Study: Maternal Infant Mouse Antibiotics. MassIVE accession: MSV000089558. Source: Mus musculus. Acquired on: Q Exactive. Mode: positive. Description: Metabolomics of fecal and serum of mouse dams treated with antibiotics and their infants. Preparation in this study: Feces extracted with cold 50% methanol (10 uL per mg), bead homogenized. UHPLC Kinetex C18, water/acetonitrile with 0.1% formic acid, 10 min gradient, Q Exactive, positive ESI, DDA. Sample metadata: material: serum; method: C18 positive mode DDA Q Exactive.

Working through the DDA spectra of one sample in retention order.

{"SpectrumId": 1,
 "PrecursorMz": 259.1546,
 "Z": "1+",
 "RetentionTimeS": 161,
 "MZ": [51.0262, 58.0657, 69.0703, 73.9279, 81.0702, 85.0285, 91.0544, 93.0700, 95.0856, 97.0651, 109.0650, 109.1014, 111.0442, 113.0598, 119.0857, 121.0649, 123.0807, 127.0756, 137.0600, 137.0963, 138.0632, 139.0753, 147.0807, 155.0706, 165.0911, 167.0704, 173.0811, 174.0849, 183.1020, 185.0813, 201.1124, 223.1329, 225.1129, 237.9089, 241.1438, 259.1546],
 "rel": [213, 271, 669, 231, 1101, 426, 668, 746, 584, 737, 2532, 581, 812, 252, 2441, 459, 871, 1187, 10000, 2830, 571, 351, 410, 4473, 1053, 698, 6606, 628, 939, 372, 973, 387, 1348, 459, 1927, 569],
 "ann": ["", "", "C5H9+ loss of C8H14O5", "", "C6H9+ loss of C7H14O5", "C4H5O2+ loss of C9H18O3", "C7H7+ loss of C6H16O5", "C7H9+ loss of C6H14O5", "C7H11+ loss of C6H12O5", "C6H9O+ loss of C7H14O4", "C7H9O+ loss of C6H14O4", "C8H13+ loss of C5H10O5", "C6H7O2+ loss of C7H16O3", "", "C9H11+ loss of C4H12O5", "C8H9O+ loss of C5H14O4", "C8H11O+ loss of C5H12O4", "C7H11O2+ loss of C6H12O3", "C8H9O2+ loss of C5H14O3", "C9H13O+ loss of C4H10O4", "", "", "C10H11O+ loss of C3H12O4", "C8H11O3+ loss of C5H12O2", "C10H13O2+ loss of C3H10O3", "", "C8H13O4+ loss of C5H10O", "", "C10H15O3+ loss of C3H8O2", "", "C10H17O4+ loss of C3H6O", "", "C12H17O4+ loss of CH6O", "", "C13H21O4+ loss of H2O", "precursor"]}
ID: C13H23O5+; most likely C13H22O5 as [M+H]+. No structure assigned. Estimated probability 0.84.

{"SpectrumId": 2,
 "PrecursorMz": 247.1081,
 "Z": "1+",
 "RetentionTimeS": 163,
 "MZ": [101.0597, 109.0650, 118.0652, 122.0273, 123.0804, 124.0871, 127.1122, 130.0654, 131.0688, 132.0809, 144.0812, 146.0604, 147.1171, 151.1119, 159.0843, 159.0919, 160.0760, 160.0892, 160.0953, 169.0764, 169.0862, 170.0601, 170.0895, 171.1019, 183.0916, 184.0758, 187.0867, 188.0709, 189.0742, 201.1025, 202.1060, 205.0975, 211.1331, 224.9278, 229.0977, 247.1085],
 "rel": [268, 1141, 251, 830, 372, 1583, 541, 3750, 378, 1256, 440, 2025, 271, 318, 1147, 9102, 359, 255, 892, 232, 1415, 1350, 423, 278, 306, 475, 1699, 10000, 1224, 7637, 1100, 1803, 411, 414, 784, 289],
 "ann": ["", "", "C8H8N+ loss of C5H7NO3", "", "", "", "", "C9H8N+ loss of C4H7NO3", "", "C9H10N+ loss of C4H5NO3", "C10H10N+ loss of C3H5NO3", "C9H8NO+ loss of C4H7NO2", "", "", "", "C10H11N2+ loss of C3H4O3", "C10H10NO+ loss of C3H5NO2", "", "", "C11H9N2+ loss of C2H6O3", "", "C11H8NO+ loss of C2H7NO2", "", "", "C12H11N2+ loss of CH2O2 + H2O", "C12H10NO+ loss of CH5NO2", "C11H11N2O+ loss of C2H4O2", "C11H10NO2+ loss of C2H5NO", "", "C12H13N2O+ loss of CH2O2", "", "C11H13N2O2+ loss of C2H2O", "", "", "C13H13N2O2+ loss of H2O", "precursor"]}
ID: C13H14N2O3, [M+H]+: N-Acetyltryptophan or an isomer (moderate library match). CC(=O)NC(Cc1c[nH]c2ccccc12)C(=O)O. Compound class: Organic acids and derivatives / Carboxylic acids and derivatives.

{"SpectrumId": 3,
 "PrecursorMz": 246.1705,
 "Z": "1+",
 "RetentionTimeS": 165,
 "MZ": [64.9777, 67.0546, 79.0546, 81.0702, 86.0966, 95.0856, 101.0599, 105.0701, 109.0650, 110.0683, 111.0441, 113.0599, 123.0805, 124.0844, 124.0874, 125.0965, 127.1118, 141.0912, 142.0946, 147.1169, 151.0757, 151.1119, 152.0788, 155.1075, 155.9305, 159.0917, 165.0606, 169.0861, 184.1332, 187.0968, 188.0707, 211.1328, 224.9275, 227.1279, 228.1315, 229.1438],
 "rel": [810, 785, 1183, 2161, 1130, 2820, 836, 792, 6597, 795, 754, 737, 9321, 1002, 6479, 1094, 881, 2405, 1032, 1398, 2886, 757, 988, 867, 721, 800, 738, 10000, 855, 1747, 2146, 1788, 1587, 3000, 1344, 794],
 "ann": ["", "C5H7+ loss of C7H17NO4", "C6H7+ loss of C6H17NO4", "C6H9+ loss of C6H15NO4", "", "C7H11+ loss of C5H13NO4", "C5H9O2+ loss of C7H15NO2", "C8H9+ loss of C4H15NO4", "C7H9O+ loss of C5H15NO3", "", "C6H7O2+ loss of C6H17NO2", "C6H9O2+ loss of C6H15NO2", "C8H11O+ loss of C4H13NO3", "", "", "C8H13O+ loss of C4H11NO3", "C8H15O+ loss of C4H9NO3", "C8H13O2+ loss of C4H11NO2", "", "C11H15+ loss of CH9NO4", "C9H11O2+ loss of C3H13NO2", "C10H15O+ loss of C2H9NO3", "", "C9H15O2+ loss of C3H9NO2", "", "", "", "C9H13O3+ loss of C3H11NO", "C10H18NO2+ loss of C2H6O2", "C9H15O4+ loss of C3H9N", "", "C12H19O3+ loss of H2O + NH3", "", "", "", "C12H21O4+ loss of NH3"]}
ID: C12H24NO4+; most likely C12H20O4 as [M+NH4]+. No structure assigned. Estimated probability 0.97.
